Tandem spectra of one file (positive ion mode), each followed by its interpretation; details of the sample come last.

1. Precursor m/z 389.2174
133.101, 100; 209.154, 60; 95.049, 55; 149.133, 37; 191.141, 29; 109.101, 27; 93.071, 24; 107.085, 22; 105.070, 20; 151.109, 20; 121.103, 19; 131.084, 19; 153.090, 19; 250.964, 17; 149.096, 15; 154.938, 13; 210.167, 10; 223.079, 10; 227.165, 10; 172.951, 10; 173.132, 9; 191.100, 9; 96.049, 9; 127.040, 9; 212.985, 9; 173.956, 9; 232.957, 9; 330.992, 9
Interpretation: C19H33O8+; most likely C19H32O8 as [M+H]+. No structure assigned. (p = 0.92). RT 121 s.

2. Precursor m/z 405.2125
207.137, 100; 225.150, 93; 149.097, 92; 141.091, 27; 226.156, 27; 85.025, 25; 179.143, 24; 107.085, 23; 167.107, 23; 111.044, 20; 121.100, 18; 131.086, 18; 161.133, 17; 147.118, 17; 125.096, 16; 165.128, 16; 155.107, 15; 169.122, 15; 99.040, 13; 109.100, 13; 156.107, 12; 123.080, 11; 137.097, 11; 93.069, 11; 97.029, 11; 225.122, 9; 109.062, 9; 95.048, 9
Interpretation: C19H33O9+; most likely C19H32O9 as [M+H]+. No structure assigned. (p = 0.92). RT 121 s.

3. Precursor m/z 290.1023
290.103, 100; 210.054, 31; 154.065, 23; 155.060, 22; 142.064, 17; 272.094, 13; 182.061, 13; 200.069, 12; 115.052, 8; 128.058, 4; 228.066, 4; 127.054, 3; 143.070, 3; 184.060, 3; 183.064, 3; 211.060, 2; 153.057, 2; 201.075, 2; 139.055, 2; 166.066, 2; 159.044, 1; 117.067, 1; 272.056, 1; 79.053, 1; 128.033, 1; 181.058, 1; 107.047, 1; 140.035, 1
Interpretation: Composition C15H16NO5+; not identified further. (p = 0.91). RT 135 s.

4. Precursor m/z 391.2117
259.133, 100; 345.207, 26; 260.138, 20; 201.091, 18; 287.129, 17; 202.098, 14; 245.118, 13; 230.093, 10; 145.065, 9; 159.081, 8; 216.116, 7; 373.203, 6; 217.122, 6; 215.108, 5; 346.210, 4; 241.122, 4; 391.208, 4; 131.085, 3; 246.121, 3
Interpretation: C22H31O6+; most likely C22H30O6 as [M+H]+. No structure assigned. (p = 0.90). RT 169 s.

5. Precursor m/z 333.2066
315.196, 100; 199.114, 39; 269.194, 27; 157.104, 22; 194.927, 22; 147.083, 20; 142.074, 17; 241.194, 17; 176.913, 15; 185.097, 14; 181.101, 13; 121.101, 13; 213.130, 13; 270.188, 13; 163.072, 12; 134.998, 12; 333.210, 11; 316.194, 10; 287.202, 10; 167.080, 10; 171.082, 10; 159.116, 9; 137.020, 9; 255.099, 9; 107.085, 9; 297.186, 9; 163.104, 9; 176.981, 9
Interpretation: C20H29O4+; most likely C20H28O4 as [M+H]+. No structure assigned. (p = 0.91). RT 194 s.
Structure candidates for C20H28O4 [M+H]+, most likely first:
  0.43 sphaeropsidin C, C=CC1(C)C=C2C(=O)CC3C(C)(C)CCCC3(C(=O)O)C2(O)CC1
  0.57 not listed

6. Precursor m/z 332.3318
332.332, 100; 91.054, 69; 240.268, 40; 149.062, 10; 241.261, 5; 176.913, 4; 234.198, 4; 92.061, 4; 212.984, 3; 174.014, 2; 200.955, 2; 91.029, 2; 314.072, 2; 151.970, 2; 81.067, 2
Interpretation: Composition C23H42N+; not identified further. (p = 1.00). RT 238 s.

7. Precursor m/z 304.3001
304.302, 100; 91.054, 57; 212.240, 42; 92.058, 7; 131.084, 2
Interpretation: Benzododecinium, CCCCCCCCCCCC[N+](C)(C)Cc1ccccc1 or a close isomer (C21H38N, [M]+). (p = 0.96). RT 465 s.
Structure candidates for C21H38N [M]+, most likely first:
  0.48 Benzododecinium, CCCCCCCCCCCC[N+](C)(C)Cc1ccccc1
  0.52 not listed

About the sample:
Mass spectrometer: Maxis II HD Bruker q-TOF
Run type: standard
Title: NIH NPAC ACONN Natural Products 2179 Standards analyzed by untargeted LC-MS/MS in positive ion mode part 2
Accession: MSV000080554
